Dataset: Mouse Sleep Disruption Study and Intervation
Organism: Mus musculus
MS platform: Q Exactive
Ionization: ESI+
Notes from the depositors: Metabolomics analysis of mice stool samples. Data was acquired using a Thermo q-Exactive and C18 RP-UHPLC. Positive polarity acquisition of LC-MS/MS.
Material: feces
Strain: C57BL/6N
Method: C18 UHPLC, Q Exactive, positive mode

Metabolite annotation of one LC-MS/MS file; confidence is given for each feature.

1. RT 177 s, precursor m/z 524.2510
70.0654 / 508 (C4H8N+)
72.0810 / 326 (C4H10N+)
84.0445 / 106 (C4H6NO+)
84.0809 / 310 (C5H10N+)
86.0965 / 917 (C5H12N+)
104.0526 / 106 (C4H10NS+)
110.0714 / 182 (C5H8N3+)
116.0705 / 247 (C5H10NO2+)
120.0807 / 999
130.0863 / 111 (C6H12NO2+)
136.0758 / 119 (C8H10NO+)
143.1178 / 159 (C7H15N2O+)
150.0578 / 127 (C5H12NO2S+)
159.0915 / 104 (C10H11N2+)
164.1072 / 87 (C10H14NO+)
180.1017 / 142 (C10H14NO2+)
205.0971 / 87 (C11H13N2O2+)
311.1736 / 153
Interpretation: Likely formula C24H37N5O6S ([M+H]+, ion C24H38N5O6S+). Confidence 0.96.

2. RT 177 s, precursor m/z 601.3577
70.0654 / 108 (C4H8N+)
72.0810 / 59 (C4H10N+)
86.0965 / 999 (C5H12N+)
87.0998 / 46
120.0807 / 51
143.1179 / 353 (C7H15N2O+)
171.1128 / 202 (C8H15N2O2+)
201.1232 / 167 (C9H17N2O3+)
203.1389 / 57 (C9H19N2O3+)
211.1803 / 61 (C12H23N2O+)
229.1183 / 155
239.1753 / 62 (C13H23N2O2+)
284.1963 / 63 (C14H26N3O3+)
286.1391 / 87 (C12H20N3O5+)
399.2240 / 118 (C18H31N4O6+)
Interpretation: Likely formula C27H48N6O9 ([M+H]+, ion C27H49N6O9+). Confidence 0.96.

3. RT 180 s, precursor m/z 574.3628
70.0654 / 295 (C4H8N+)
72.0810 / 313 (C4H10N+)
84.0809 / 74 (C5H10N+)
86.0965 / 999 (C5H12N+)
104.0528 / 146 (C4H10NS+)
110.0714 / 56 (C5H8N3+)
116.0706 / 68 (C5H10NO2+)
120.0807 / 134
159.0917 / 65 (C10H11N2+)
172.1154 / 230 (C9H18NS+)
185.1647 / 343 (C10H21N2O+)
201.1233 / 72 (C9H17N2O3+)
213.1596 / 287 (C11H21N2O2+)
217.1369 / 973 (C10H21N2OS+)
218.1402 / 106
245.1317 / 764
246.1348 / 106
358.2157 / 317 (C17H32N3O3S+)
Interpretation: Likely formula C27H51N5O6S ([M+H]+, ion C27H52N5O6S+). Confidence 0.98.

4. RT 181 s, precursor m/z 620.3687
70.0654 / 349 (C4H8N+)
72.0811 / 214 (C4H10N+)
84.0445 / 82 (C4H6NO+)
84.0809 / 88 (C5H10N+)
86.0965 / 999 (C5H12N+)
102.0550 / 100 (C4H8NO2+)
116.0705 / 85 (C5H10NO2+)
118.0863 / 194 (C5H12NO2+)
120.0807 / 900
121.0842 / 68
197.1283 / 152 (C10H17N2O2+)
215.1391 / 232 (C10H19N2O3+)
233.1648 / 754 (C14H21N2O+)
234.1681 / 93
243.1337 / 150 (C11H19N2O4+)
261.1594 / 469 (C15H21N2O2+)
390.2022 / 323 (C20H28N3O5+)
391.2058 / 67
Interpretation: Likely formula C31H49N5O8 ([M+H]+, ion C31H50N5O8+). Confidence 0.99.
Chance of each structure for C31H49N5O8 [M+H]+: CCC(C)C(NC(=O)C(N)Cc1ccccc1)C(=O)NC(CCC(=O)O)C(=O)NC(C(=O)NC(C(=O)O)C(C)C)C(C)CC (in silico): 0.11; CC(C)CC(NC(=O)C(N)Cc1ccccc1)C(=O)NC(CCC(=O)O)C(=O)NC(CC(C)C)C(=O)NC(C(=O)O)C(C)C (in silico): 0.03; CCC(C)C(NC(=O)C(CCC(=O)O)NC(=O)C(CC(C)C)NC(=O)C(N)Cc1ccccc1)C(=O)NC(C(=O)O)C(C)C (in silico): 0.03; not listed: 0.83

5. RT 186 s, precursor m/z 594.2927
70.0654 / 181 (C4H8N+)
72.0811 / 90 (C4H10N+)
84.0446 / 62 (C4H6NO+)
84.0809 / 68 (C5H10N+)
86.0965 / 999 (C5H12N+)
102.0550 / 63 (C4H8NO2+)
120.0807 / 672
130.0650 / 176 (C9H8N+)
142.1227 / 68 (C8H16NO+)
159.0916 / 91 (C10H11N2+)
187.1437 / 60 (C9H19N2O2+)
188.0706 / 211 (C11H10NO2+)
205.0972 / 117 (C11H13N2O2+)
233.1648 / 414 (C14H21N2O+)
261.1596 / 236 (C15H21N2O2+)
270.1233 / 99 (C15H16N3O2+)
277.1179 / 77 (C14H17N2O4+)
316.1288 / 364 (C16H18N3O4+)
Interpretation: Likely formula C31H39N5O7 ([M+H]+, ion C31H40N5O7+). Likely class: Polypeptides. Confidence 0.99.
Chance of each structure for C31H39N5O7 [M+H]+: CC(C)CC(N)C(=O)NC(Cc1ccccc1)C(=O)NC(CCC(=O)O)C(=O)NC(Cc1c[nH]c2ccccc12)C(=O)O (in silico): 0.09; CCC(C)C(N)C(=O)NC(Cc1ccccc1)C(=O)NC(CCC(=O)O)C(=O)NC(Cc1c[nH]c2ccccc12)C(=O)O (in silico): 0.06; not listed: 0.85

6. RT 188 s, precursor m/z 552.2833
70.0655 / 196 (C4H8N+)
72.0811 / 79 (C4H10N+)
84.0808 / 62 (C5H10N+)
86.0965 / 288 (C5H12N+)
110.0712 / 82 (C5H8N3+)
116.0703 / 54 (C5H10NO2+)
120.0807 / 278
130.0652 / 72 (C9H8N+)
132.0809 / 96 (C9H10N+)
144.0807 / 64 (C10H10N+)
159.0918 / 999 (C10H11N2+)
160.0954 / 84
187.0861 / 67 (C11H11N2O+)
187.1441 / 43 (C9H19N2O2+)
274.1181 / 59 (C14H16N3O3+)
301.1542 / 250 (C17H21N2O3+)
318.1804 / 156 (C17H24N3O3+)
403.1761 / 52 (C23H23N4O3+ loss of C6H15NO3)
Interpretation: Likely formula C29H37N5O6 ([M+H]+, ion C29H38N5O6+). Likely class: Polypeptides. Confidence 0.97.

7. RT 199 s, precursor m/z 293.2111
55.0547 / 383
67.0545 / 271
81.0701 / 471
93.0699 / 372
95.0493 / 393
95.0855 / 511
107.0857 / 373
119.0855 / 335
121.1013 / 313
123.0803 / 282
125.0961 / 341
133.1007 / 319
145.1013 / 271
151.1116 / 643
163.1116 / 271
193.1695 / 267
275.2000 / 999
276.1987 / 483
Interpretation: No confident match or formula.

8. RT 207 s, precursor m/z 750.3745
70.0654 / 502 (C4H8N+)
72.0810 / 223 (C4H10N+)
84.0808 / 125 (C5H10N+)
86.0965 / 999 (C5H12N+)
116.0704 / 64 (C5H10NO2+)
120.0806 / 849
130.0643 / 99 (C9H8N+)
132.0804 / 70 (C9H10N+)
136.0754 / 161 (C8H10NO+)
143.1178 / 108 (C7H15N2O+)
144.0806 / 71 (C10H10N+)
159.0916 / 684 (C10H11N2+)
235.1083 / 147 (C12H15N2O3+)
263.1024 / 282
301.1544 / 327 (C17H21N2O3+)
318.1811 / 261 (C17H24N3O3+)
320.1238 / 378
405.2112 / 159
Interpretation: Likely formula C38H51N7O9 ([M+H]+, ion C38H52N7O9+). Confidence 0.93.

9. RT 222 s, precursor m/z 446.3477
69.0701 / 40 (C5H9+)
70.0654 / 46
81.0701 / 84 (C6H9+)
84.0809 / 55
86.0965 / 999 (C5H12N+)
87.0998 / 42
93.0700 / 42 (C7H9+)
95.0856 / 103 (C7H11+)
107.0856 / 51 (C8H11+)
109.1012 / 64 (C8H13+)
132.1018 / 791 (C6H14NO2+)
133.1050 / 40
261.2222 / 74
279.2318 / 88
343.2481 / 111
Interpretation: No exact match. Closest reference: Ile/Leu-gMCA, CCC(C)C(NC(=O)CCC(C)C1CCC2C3C(O)C(O)C4CC(O)CCC4(C)C3CCC12C)C(=O)O ([M+H]+ 522.3789), shifted by -76.0313 (-C6H4). Ion C24H48NO6+, neutral C24H47NO6. The scaffold is a hypothesis.

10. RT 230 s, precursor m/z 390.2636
57.0704 / 99 (C4H9+)
67.0545 / 60 (C5H7+)
71.0858 / 144 (C5H11+)
81.0701 / 113 (C6H9+)
93.0701 / 71 (C7H9+)
95.0855 / 103 (C7H11+)
96.0444 / 917 (C5H6NO+)
107.0855 / 68 (C8H11+)
109.1011 / 70 (C8H13+)
121.1011 / 80 (C9H13+)
145.1011 / 54 (C11H13+)
147.1172 / 72 (C11H15+)
149.0234 / 999 (C8H5O3+)
159.1166 / 64 (C12H15+)
167.0342 / 118 (C8H7O4+)
353.2483 / 53
355.2636 / 121
390.2643 / 737 (C23H36NO4+ (precursor))
Interpretation: Tentative composition C23H36NO4+. Confidence 0.82.

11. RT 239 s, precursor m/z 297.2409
67.0545 / 596 (C5H7+)
69.0702 / 276 (C5H9+)
81.0699 / 906 (C6H9+)
85.1012 / 425 (C6H13+)
93.0698 / 306 (C7H9+)
95.0854 / 929 (C7H11+)
107.0855 / 208 (C8H11+ loss of C10H22O3)
109.1011 / 440 (C8H13+ loss of C10H20O3)
113.0960 / 557 (C7H13O+ loss of C11H20O2)
121.1010 / 379 (C9H13+ loss of C9H20O3)
123.1167 / 303 (C9H15+ loss of C9H18O3)
133.1011 / 330 (C10H13+ loss of C8H20O3)
149.1323 / 253 (C11H17+ loss of C7H16O3)
232.9280 / 446
250.9386 / 228
261.2210 / 320 (C18H29O+ loss of 2 H2O)
279.2310 / 999 (C18H31O2+ loss of H2O)
280.2350 / 241
Interpretation: Lipid FA 18:1;O2 (C18H34O4, [M+H-H2O]+), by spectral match.

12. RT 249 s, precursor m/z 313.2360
67.0546 / 344 (C5H7+)
71.0859 / 431 (C5H11+)
81.0701 / 419 (C6H9+)
83.0855 / 198 (C6H11+)
93.0700 / 250 (C7H9+)
95.0855 / 353 (C7H11+)
97.1013 / 284 (C7H13+)
99.0804 / 379 (C6H11O+)
107.0856 / 310 (C8H11+)
109.1011 / 438 (C8H13+)
121.1010 / 263 (C9H13+ loss of C9H20O4)
125.0960 / 276 (C8H13O+ loss of C10H20O3)
135.1168 / 223 (C10H15+ loss of C8H18O4)
141.1273 / 800 (C9H17O+ loss of C9H16O3)
169.1221 / 380
189.1126 / 221
277.2156 / 858 (C18H29O2+ loss of 2 H2O)
295.2266 / 999 (C18H31O3+ loss of H2O)
Interpretation: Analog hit: 8-hydroxy-8-(3-octyloxiran-2-yl)octanoic acid | CCCCCCCCC1OC1C(O)CCCCCCC(=O)O | [M+H-H2O]+ | delta +15.9949 | +O. That gives C18H33O4+. Treat the relationship as a lead only.

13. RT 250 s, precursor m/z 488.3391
81.0699 / 57 (C6H9+)
93.0699 / 56 (C7H9+)
95.0856 / 75 (C7H11+)
107.0856 / 91 (C8H11+)
109.1011 / 84 (C8H13+)
119.0855 / 112 (C9H11+)
121.1012 / 77 (C9H13+)
133.1007 / 69 (C10H13+)
145.1011 / 80 (C11H13+)
147.1166 / 68 (C11H15+)
159.1171 / 93 (C12H15+)
161.1328 / 78 (C12H17+)
162.0908 / 65 (C10H12NO+)
173.1323 / 96 (C13H17+)
175.1482 / 73 (C13H19+)
187.1481 / 102 (C14H19+)
199.1478 / 78 (C15H19+)
488.3372 / 999 (C29H46NO5+ (precursor))
Interpretation: Formula only (level 4): C29H45NO5, [M+H]+.

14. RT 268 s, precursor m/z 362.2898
67.0546 / 423 (C5H7+)
71.0856 / 275 (C5H11+)
72.0811 / 286
81.0701 / 445 (C6H9+)
93.0699 / 351 (C7H9+)
95.0854 / 310 (C7H11+)
97.1010 / 293 (C7H13+)
99.0802 / 303 (C6H11O+)
107.0853 / 266 (C8H11+)
109.1011 / 688 (C8H13+)
125.0959 / 413 (C8H13O+)
149.1324 / 427 (C11H17+)
155.1068 / 502 (C9H15O2+)
173.1173 / 999 (C9H17O3+ loss of C10H23NO2)
187.1325 / 505 (C10H19O3+ loss of C9H21NO2)
195.1379 / 467 (C12H19O2+ loss of C7H21NO3)
203.1276 / 311 (C10H19O4+ loss of C9H21NO)
277.2157 / 570 (C18H29O2+ loss of CH11NO3)
Interpretation: Ion formula C19H40NO5+; adduct and structure open. Confidence 1.00.

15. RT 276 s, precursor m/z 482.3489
67.0545 / 160 (C5H7+)
81.0699 / 262 (C6H9+)
95.0859 / 471 (C7H11+)
107.0856 / 154 (C8H11+)
109.1007 / 265 (C8H13+)
121.1011 / 128 (C9H13+)
133.1012 / 304 (C10H13+)
140.0683 / 139
147.1167 / 263 (C11H15+)
149.0962 / 158 (C10H13O+)
159.1167 / 159 (C12H15+)
161.1323 / 354 (C12H17+)
199.1474 / 129 (C15H19+)
203.0526 / 358
411.2892 / 999 (C27H39O3+ loss of H9NO3)
412.2915 / 284
429.2977 / 617 (C27H41O4+ loss of 2 H2O + NH3)
430.3051 / 133 (C27H42O4+•)
Interpretation: Ion formula C27H48NO6+; adduct and structure open. Confidence 1.00.

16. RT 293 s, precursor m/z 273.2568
69.0701 / 280 (C5H9+)
81.0700 / 692 (C6H9+ loss of C14H24)
93.0698 / 265 (C7H9+ loss of C13H24)
95.0854 / 830 (C7H11+ loss of C13H22)
107.0852 / 539 (C8H11+ loss of C12H22)
109.1012 / 756 (C8H13+ loss of C12H20)
119.0850 / 242 (C9H11+ loss of C11H22)
121.1010 / 408 (C9H13+ loss of C11H20)
123.1167 / 503 (C9H15+ loss of C11H18)
135.1166 / 478 (C10H15+ loss of C10H18)
149.1324 / 999 (C11H17+ loss of C9H16)
163.1480 / 889 (C12H19+ loss of C8H14)
177.1635 / 319 (C13H21+ loss of C7H12)
195.1375 / 191
203.1793 / 329 (C15H23+ loss of C5H10)
217.1950 / 250 (C16H25+ loss of C4H8)
230.1400 / 187
273.2565 / 752 (C20H33+ (precursor))
Interpretation: Ion formula C20H33+; adduct and structure open. Confidence 1.00.

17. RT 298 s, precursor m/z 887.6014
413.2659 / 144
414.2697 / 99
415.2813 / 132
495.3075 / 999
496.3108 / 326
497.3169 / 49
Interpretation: No confident match or formula.

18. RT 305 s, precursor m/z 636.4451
81.0700 / 116 (C6H9+)
84.0807 / 171
95.0855 / 330 (C7H11+)
109.1010 / 212 (C8H13+)
119.0850 / 115 (C9H11+)
121.1008 / 194 (C9H13+)
135.1165 / 140 (C10H15+)
147.1166 / 125 (C11H15+)
163.1476 / 202 (C12H19+)
189.1634 / 218 (C14H21+)
191.1791 / 999 (C14H23+)
192.1827 / 125
203.1790 / 706 (C15H23+)
217.1954 / 121 (C16H25+)
249.1848 / 309 (C16H25O2+)
411.3610 / 256 (C29H47O+)
439.3567 / 367 (C30H47O2+ loss of C6H15NO6)
440.3609 / 191
Interpretation: Ion formula C36H62NO8+; adduct and structure open. Likely class: Prenol lipids. Confidence 1.00.
